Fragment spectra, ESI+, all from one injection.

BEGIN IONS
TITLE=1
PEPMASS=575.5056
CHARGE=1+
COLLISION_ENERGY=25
575.505 100 C37H67O4+ precursor
95.086 20 C7H11+
81.071 18 C6H9+
109.102 11 C8H13+
83.086 8 C6H11+
123.118 8 C9H15+
263.238 6 C18H31O+
239.238 6 C16H31O+
97.102 6 C7H13+
85.102 6 C6H13+
121.102 5 C9H13+
135.118 4 C10H15+
137.133 4 C10H17+
93.071 4 C7H9+
107.086 3 C8H11+
149.133 3 C11H17+
163.149 2 C12H19+
79.055 2 C6H7+
END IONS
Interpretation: Composition C37H67O4+; not identified further. Likely class: Glycerolipids. RT 16.5 min.

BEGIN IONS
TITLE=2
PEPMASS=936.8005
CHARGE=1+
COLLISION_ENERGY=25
637.522 100 C42H69O4+
589.521 86 C38H69O4+
603.538 77 C39H71O4+
95.086 73 C7H11+
81.071 67 C6H9+
121.102 48 C9H13+
109.102 44 C8H13+
651.537 44 C43H71O4+
339.291 43
615.538 38 C40H71O4+
83.086 36 C6H11+
135.118 34 C10H15+
639.537 34
93.071 31 C7H9+
601.522 31 C39H69O4+
131.086 27 C10H11+
201.164 25
97.102 25 C7H13+
END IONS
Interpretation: triacylglycerol; TG 57:7; C60H102O6; [M+NH4]+. RT 16.5 min.

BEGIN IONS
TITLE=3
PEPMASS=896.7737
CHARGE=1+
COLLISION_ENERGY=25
551.506 100 C35H67O4+
623.506 49 C41H67O4+
95.086 18 C7H11+
81.071 14 C6H9+
239.238 12 C16H31O+
313.275 12 C19H37O3+
109.102 12 C8H13+
85.102 9 C6H13+
83.086 9 C6H11+
311.237 8
131.086 8 C10H11+
293.228 7 C22H29+
123.117 7 C9H15+
91.055 6 C7H7+
119.086 6 C9H11+
93.071 6 C7H9+
97.102 5 C7H13+
159.117 5 C12H15+
END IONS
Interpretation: triacylglycerol; TG 54:6; C57H98O6; [M+NH4]+. Sum composition; the individual chains are not resolved. RT 16.6 min.

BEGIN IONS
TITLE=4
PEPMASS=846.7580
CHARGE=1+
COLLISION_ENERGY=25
573.490 100 C37H65O4+
551.506 55 C35H67O4+
577.521 31 C37H69O4+
575.506 30 C37H67O4+
313.275 24 C19H37O3+
549.490 23 C35H65O4+
95.086 21 C7H11+
547.475 19 C35H63O4+
81.071 16 C6H9+
109.102 12 C8H13+
239.238 10 C16H31O+
243.212 10 C18H27+
121.102 10 C9H13+
83.086 9 C6H11+
261.223 9 C18H29O+
123.117 8 C9H15+
163.149 8 C12H19+
135.118 7 C10H15+
END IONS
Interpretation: Level 3: TG 50:3 | C53H96O6 | [M+NH4]+. RT 16.6 min.

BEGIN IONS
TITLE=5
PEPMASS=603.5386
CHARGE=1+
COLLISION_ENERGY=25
603.536 100 C39H71O4+ precursor
95.086 18 C7H11+
81.071 14 C6H9+
83.086 11 C6H11+
265.253 11
109.102 10 C8H13+
121.102 9 C9H13+
135.117 9 C10H15+
97.102 9 C7H13+
123.118 5 C9H15+
111.118 5 C8H15+
149.133 5 C11H17+
93.071 4 C7H9+
247.243 4 C18H31+
107.086 3 C8H11+
137.133 2 C10H17+
85.102 2 C6H13+
79.055 2 C6H7+
END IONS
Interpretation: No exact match. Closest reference: DG 34:1 ([M+H-H2O]+ 577.5190), shifted by +26.0157 (+C2H2). Ion formula C39H71O4+. Probably C2H2 more (two carbons and a double bond); the site is not known. The formula is firmer than the structure. RT 16.6 min.

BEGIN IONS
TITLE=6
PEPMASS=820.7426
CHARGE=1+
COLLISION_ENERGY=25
547.474 100 C35H63O4+
551.505 80 C35H67O4+
549.490 65 C35H65O4+
575.505 30 C37H67O4+
521.459 21 C33H61O4+
95.086 19 C7H11+
523.474 18
81.071 15 C6H9+
577.522 14 C37H69O4+
109.102 12 C8H13+
83.086 11 C6H11+
239.238 10 C16H31O+
313.276 9 C19H37O3+
97.102 8 C7H13+
85.102 7 C6H13+
123.118 7 C9H15+
121.102 6 C9H13+
135.117 6 C10H15+
END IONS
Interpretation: [M+NH4]+ of TG 48:2, C51H94O6 (rule-based lipid annotation). Only the total of carbons and double bonds is known. RT 16.6 min.

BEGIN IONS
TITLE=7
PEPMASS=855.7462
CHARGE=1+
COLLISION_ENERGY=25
855.746 100 C55H99O6+ precursor
599.506 91 C39H67O4+
261.222 83
577.521 72
313.275 50
243.212 35 C18H27+
95.086 30 C7H11+
339.290 29
573.490 29 C37H65O4+
525.468 28
837.736 23 C55H97O5+
81.071 23 C6H9+
163.149 23 C12H19+
121.102 20 C9H13+
109.102 18 C8H13+
135.117 17 C10H15+
177.165 15 C13H21+
149.133 15 C11H17+
END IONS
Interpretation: Likely formula C55H98O6 ([M+H]+, ion C55H99O6+). Likely class: Glycerolipids. RT 16.6 min.

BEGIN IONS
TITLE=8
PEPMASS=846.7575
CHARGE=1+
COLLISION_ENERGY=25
573.490 100
575.505 89
577.521 75
549.490 60
547.474 40
95.086 24 C7H11+
81.071 21 C6H9+
551.505 19
109.102 15 C8H13+
83.086 13 C6H11+
313.274 13
121.102 12 C9H13+
123.118 11 C9H15+
601.521 10 C39H69O4+
97.102 9 C7H13+
239.238 9
135.117 9 C10H15+
237.223 7 C16H29O+
END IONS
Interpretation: [M+NH4]+ of TG 50:3, C53H96O6 (rule-based lipid annotation). RT 16.7 min.

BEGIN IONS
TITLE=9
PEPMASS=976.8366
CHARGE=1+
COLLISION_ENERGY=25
603.537 100 C39H71O4+
677.553 70 C45H73O4+
339.293 34 C21H39O3+
95.086 27 C7H11+
81.071 26 C6H9+
121.102 21 C9H13+
265.253 18
135.117 17 C10H15+
109.102 16 C8H13+
601.522 15 C39H69O4+
83.086 14 C6H11+
93.071 13 C7H9+
91.055 13 C7H7+
131.086 11 C10H11+
97.102 11 C7H13+
119.086 11 C9H11+
107.086 11 C8H11+
79.055 11 C6H7+
END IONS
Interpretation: Lipid: TG 60:8 (C63H106O6, [M+NH4]+). RT 16.7 min.

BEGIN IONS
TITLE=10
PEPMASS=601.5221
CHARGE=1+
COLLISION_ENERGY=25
601.521 100 C39H69O4+ precursor
95.086 20 C7H11+
81.071 19 C6H9+
109.102 12 C8H13+
121.102 8 C9H13+
83.086 8 C6H11+
135.117 8 C10H15+
97.102 7 C7H13+
123.118 7 C9H15+
263.238 7 C18H31O+
265.253 6
149.133 5 C11H17+
93.071 5 C7H9+
107.086 4 C8H11+
137.133 4 C10H17+
545.495 3
111.118 3 C8H15+
163.149 3 C12H19+
END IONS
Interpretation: Likely formula C39H70O5 ([M+H-H2O]+, ion C39H69O4+). Likely class: Glycerolipids. RT 16.7 min.

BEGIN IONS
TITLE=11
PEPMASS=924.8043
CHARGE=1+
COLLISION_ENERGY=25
577.521 100 C37H69O4+
651.537 23
625.522 18 C41H69O4+
95.086 17 C7H11+
81.071 13 C6H9+
109.102 10 C8H13+
295.243 10 C22H31+
83.087 8 C6H11+
265.254 8 C18H33O+
313.253 7
97.102 7 C7H13+
121.102 7 C9H13+
339.292 6 C21H39O3+
239.238 6 C16H31O+
85.102 6 C6H13+
135.117 5 C10H15+
91.055 5 C7H7+
123.118 4 C9H15+
END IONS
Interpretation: triacylglycerol; TG 56:6; C59H102O6; [M+NH4]+. RT 16.8 min.

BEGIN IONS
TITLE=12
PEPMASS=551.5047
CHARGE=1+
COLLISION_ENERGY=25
551.505 100 C35H67O4+ precursor
95.086 17 C7H11+
239.238 13 C16H31O+
85.102 11 C6H13+
109.102 11 C8H13+
81.071 10 C6H9+
83.086 10 C6H11+
97.102 6 C7H13+
123.118 6 C9H15+
137.133 4 C10H17+
111.118 2 C8H15+
221.227 2 C16H29+
151.149 1 C11H19+
125.133 1 C9H17+
137.870 1
165.165 1 C12H21+
99.118 1 C7H15+
139.149 1 C10H19+
END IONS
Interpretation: Composition C35H67O4+; not identified further. Likely class: Glycerolipids. RT 16.8 min.

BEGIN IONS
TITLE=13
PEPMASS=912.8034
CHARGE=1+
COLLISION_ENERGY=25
577.521 100 C37H69O4+
591.536 65
613.522 63 C40H69O4+
95.086 53 C7H11+
639.538 51 C42H71O4+
339.291 44 C21H39O3+
81.071 41 C6H9+
589.523 33 C38H69O4+
109.102 27 C8H13+
83.086 27 C6H11+
203.180 27 C15H23+
121.102 26 C9H13+
603.540 26 C39H71O4+
625.525 23 C41H69O4+
135.117 23 C10H15+
97.102 20 C7H13+
313.277 19 C19H37O3+
119.086 17 C9H11+
END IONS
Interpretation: [M+NH4]+ of TG 55:5, C58H102O6 (rule-based lipid annotation). RT 16.8 min.

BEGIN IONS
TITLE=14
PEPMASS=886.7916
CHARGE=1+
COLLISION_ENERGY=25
577.522 100 C37H69O4+
95.086 42 C7H11+
81.071 41 C6H9+
886.792 39 C56H104NO6+ precursor
587.505 38
613.523 37 C40H69O4+
563.505 33
313.275 30
109.102 27 C8H13+
121.102 23 C9H13+
135.117 23 C10H15+
97.102 23 C7H13+
565.522 22 C36H69O4+
339.290 20
83.087 18 C6H11+
589.525 17 C38H69O4+
93.071 16 C7H9+
601.516 16
END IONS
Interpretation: [M+NH4]+ of TG 53:4, C56H100O6 (rule-based lipid annotation). RT 16.8 min.

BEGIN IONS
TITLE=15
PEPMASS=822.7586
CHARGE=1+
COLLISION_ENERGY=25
549.490 100 C35H65O4+
551.505 51
577.522 15 C37H69O4+
523.474 15 C33H63O4+
95.086 10 C7H11+
239.238 7
81.071 7 C6H9+
109.102 7 C8H13+
313.274 6
83.086 5 C6H11+
237.222 4
123.117 4 C9H15+
97.102 4
85.102 4
121.102 3
END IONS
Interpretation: triacylglycerol; TG 48:1; C51H96O6; [M+NH4]+. RT 16.8 min.

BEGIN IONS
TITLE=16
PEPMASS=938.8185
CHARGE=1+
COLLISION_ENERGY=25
591.537 100 C38H71O4+
617.552 89
639.537 76 C42H71O4+
95.086 60 C7H11+
651.537 58 C43H71O4+
81.071 47 C6H9+
625.521 41 C41H69O4+
109.102 34 C8H13+
665.552 30
121.102 30 C9H13+
135.117 29 C10H15+
339.291 28 C21H39O3+
83.086 28 C6H11+
131.086 27 C10H11+
97.102 25 C7H13+
203.180 24
93.071 24 C7H9+
313.250 22
END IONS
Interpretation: [M+NH4]+ of TG 57:6, C60H104O6 (rule-based lipid annotation). RT 16.8 min.

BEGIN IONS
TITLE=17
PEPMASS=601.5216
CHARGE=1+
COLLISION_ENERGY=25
601.521 100 C39H69O4+ precursor
95.086 19 C7H11+
81.071 18 C6H9+
109.102 12 C8H13+
83.086 9 C6H11+
121.102 8 C9H13+
135.117 7 C10H15+
97.102 7 C7H13+
123.118 7 C9H15+
263.238 6
93.071 6 C7H9+
265.253 5
149.133 5 C11H17+
107.086 4 C8H11+
163.149 4 C12H19+
79.055 3 C6H7+
137.133 3 C10H17+
111.118 3 C8H15+
END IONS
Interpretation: Likely formula C39H70O5 ([M+H-H2O]+, ion C39H69O4+). Likely class: Glycerolipids. RT 16.9 min.

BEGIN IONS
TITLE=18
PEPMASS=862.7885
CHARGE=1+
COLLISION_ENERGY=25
563.505 100
589.521 45
575.505 35
603.537 27 C39H71O4+
577.521 27
591.537 23 C38H71O4+
95.086 15 C7H11+
565.521 14
81.071 11 C6H9+
109.102 10 C8H13+
265.253 9
83.086 8 C6H11+
97.102 8 C7H13+
135.117 6 C10H15+
123.118 6 C9H15+
121.102 6 C9H13+
111.118 4 C8H15+
137.133 4
END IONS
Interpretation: Lipid: TG 51:2 (C54H100O6, [M+NH4]+). RT 16.9 min.

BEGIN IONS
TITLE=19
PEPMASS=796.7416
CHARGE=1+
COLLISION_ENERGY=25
523.474 100
551.505 51
95.086 8 C7H11+
239.238 8
109.102 6 C8H13+
211.206 5
81.071 4 C6H9+
85.102 4 C6H13+
83.086 4
123.118 4
END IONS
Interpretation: Level 3: TG 46:0 | C49H94O6 | [M+NH4]+. Only the total of carbons and double bonds is known. RT 16.9 min.

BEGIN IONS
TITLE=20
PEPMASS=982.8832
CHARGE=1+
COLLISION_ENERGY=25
102.128 100
682.578 76
95.086 72 C7H11+
81.071 67 C6H9+
88.113 53
299.062 48
604.535 47 C38H70NO4+
683.599 43
681.574 40 C44H75NO4+•
121.102 40 C9H13+
654.620 36
603.529 36 C38H69NO4+•
605.543 33 C38H71NO4+•
684.594 31
632.569 31
601.523 30 C39H69O4+
109.102 30 C8H13+
135.118 29 C10H15+
END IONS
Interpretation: Composition C63H116NO6+; not identified further. Likely class: Glycerolipids. RT 16.9 min.

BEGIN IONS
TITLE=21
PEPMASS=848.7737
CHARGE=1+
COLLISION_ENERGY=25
575.505 100
577.521 49
549.489 43
551.505 31
95.086 12 C7H11+
81.071 9 C6H9+
109.102 7 C8H13+
83.086 7 C6H11+
239.238 6
123.117 5 C9H15+
313.275 5
97.102 5 C7H13+
265.253 5
121.102 4 C9H13+
135.117 4 C10H15+
603.535 4
85.102 4
END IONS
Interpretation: Lipid: TG 50:2 (C53H98O6, [M+NH4]+). RT 16.9 min.

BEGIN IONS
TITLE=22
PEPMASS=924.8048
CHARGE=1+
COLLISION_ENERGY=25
579.537 100 C37H71O4+
651.537 32 C43H71O4+
623.506 24 C41H67O4+
95.086 18 C7H11+
81.071 13 C6H9+
109.102 11 C8H13+
577.521 10 C37H69O4+
311.238 9
85.102 9 C6H13+
293.227 9
83.086 8 C6H11+
97.102 8 C7H13+
313.275 8 C19H37O3+
239.238 7
91.055 7 C7H7+
131.086 7 C10H11+
123.118 7 C9H15+
119.086 7 C9H11+
END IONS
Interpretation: [M+NH4]+ of TG 56:6, C59H102O6 (rule-based lipid annotation). RT 16.9 min.

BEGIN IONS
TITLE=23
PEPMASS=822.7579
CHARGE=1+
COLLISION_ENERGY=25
549.490 100 C35H65O4+
551.505 38
577.521 26
523.474 25 C33H63O4+
95.086 9 C7H11+
81.071 7 C6H9+
239.238 6
109.102 6 C8H13+
83.086 5 C6H11+
97.102 5 C7H13+
123.117 4 C9H15+
85.102 4
237.222 4
END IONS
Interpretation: [M+NH4]+ of TG 48:1, C51H96O6 (rule-based lipid annotation). RT 17.0 min.

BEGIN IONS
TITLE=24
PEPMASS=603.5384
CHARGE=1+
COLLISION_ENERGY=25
603.536 100 C39H71O4+ precursor
95.086 18 C7H11+
81.071 14 C6H9+
265.254 13 C18H33O+
83.086 11 C6H11+
109.102 11 C8H13+
121.102 10 C9H13+
97.102 10 C7H13+
135.117 10 C10H15+
111.118 5 C8H15+
123.117 5 C9H15+
149.133 5 C11H17+
247.243 5 C18H31+
93.071 4 C7H9+
107.086 3 C8H11+
137.133 2 C10H17+
165.164 2 C12H21+
79.055 2 C6H7+
END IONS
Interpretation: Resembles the [M+H-H2O]+ spectrum of DG 34:1 (m/z 577.5190); the precursor differs by +C2H2. That gives C39H71O4+. Most simply C2H2 more (two carbons and a double bond), position undetermined. The scaffold is a hypothesis. RT 17.0 min.

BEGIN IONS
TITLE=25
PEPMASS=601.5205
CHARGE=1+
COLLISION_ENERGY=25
601.521 100 C39H69O4+ precursor
95.086 19 C7H11+
81.071 16 C6H9+
109.102 12 C8H13+
313.274 10
121.102 8 C9H13+
83.086 8 C6H11+
135.117 7 C10H15+
97.102 7 C7H13+
123.118 6 C9H15+
263.238 6
93.071 6 C7H9+
265.253 5
149.133 5 C11H17+
107.086 4 C8H11+
545.495 4 C36H65O3+
137.133 3 C10H17+
163.149 3 C12H19+
END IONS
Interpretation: Likely formula C39H70O5 ([M+H-H2O]+, ion C39H69O4+). Likely class: Glycerolipids. RT 17.0 min.

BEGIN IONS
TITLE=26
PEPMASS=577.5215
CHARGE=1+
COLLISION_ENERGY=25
577.521 100 C37H69O4+ precursor
95.086 18 C7H11+
81.071 13 C6H9+
109.102 13 C8H13+
83.086 11 C6H11+
97.102 9 C7H13+
265.253 8
85.102 6 C6H13+
121.102 6 C9H13+
239.238 6
123.117 6 C9H15+
135.117 6 C10H15+
111.118 4 C8H15+
137.133 3 C10H17+
247.243 3
149.133 3 C11H17+
151.149 2 C11H19+
93.071 2 C7H9+
END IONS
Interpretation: Composition C37H69O4+; not identified further. Likely class: Glycerolipids. RT 17.0 min.

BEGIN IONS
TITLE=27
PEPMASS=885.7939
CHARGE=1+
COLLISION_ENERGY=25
603.537 100 C39H71O4+
885.791 42 C57H105O6+ precursor
95.086 19 C7H11+
265.254 15
339.291 15 C21H39O3+
81.071 14 C6H9+
109.102 13 C8H13+
83.086 12 C6H11+
121.102 11 C9H13+
97.102 11 C7H13+
135.117 10 C10H15+
529.500 9
247.243 7 C18H31+
149.133 6 C11H17+
111.118 6 C8H15+
123.118 6 C9H15+
107.086 4
93.071 3
END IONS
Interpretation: Likely formula C57H104O6 ([M+H]+, ion C57H105O6+). Likely class: Glycerolipids. RT 17.0 min.

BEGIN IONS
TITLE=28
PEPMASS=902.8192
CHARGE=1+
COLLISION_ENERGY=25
603.537 100 C39H71O4+
265.254 9 C18H33O+
95.086 7 C7H11+
81.071 6 C6H9+
135.117 5 C10H15+
83.086 5 C6H11+
121.102 4 C9H13+
97.102 4
109.102 4
END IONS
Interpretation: Lipid: TG 54:3 (C57H104O6, [M+NH4]+). RT 17.0 min.

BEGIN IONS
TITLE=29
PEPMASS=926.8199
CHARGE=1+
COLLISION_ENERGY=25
605.552 100
203.180 33
627.537 27 C41H71O4+
625.522 25 C41H69O4+
339.290 23
341.307 22 C21H41O3+
269.227 21
95.086 19 C7H11+
287.238 16
91.055 15 C7H7+
133.101 13 C10H13+
81.071 13 C6H9+
119.086 12 C9H11+
121.102 11 C9H13+
135.117 10 C10H15+
105.070 10 C8H9+
131.086 10 C10H11+
109.102 9 C8H13+
END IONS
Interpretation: Level 3: TG 56:5 | C59H104O6 | [M+NH4]+. RT 17.0 min.

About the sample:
Acquired on: Thermo Q Exactive Plus Orbitrap
Run type: pooled QC
Method: positive mode, reversed phase C18
Sample: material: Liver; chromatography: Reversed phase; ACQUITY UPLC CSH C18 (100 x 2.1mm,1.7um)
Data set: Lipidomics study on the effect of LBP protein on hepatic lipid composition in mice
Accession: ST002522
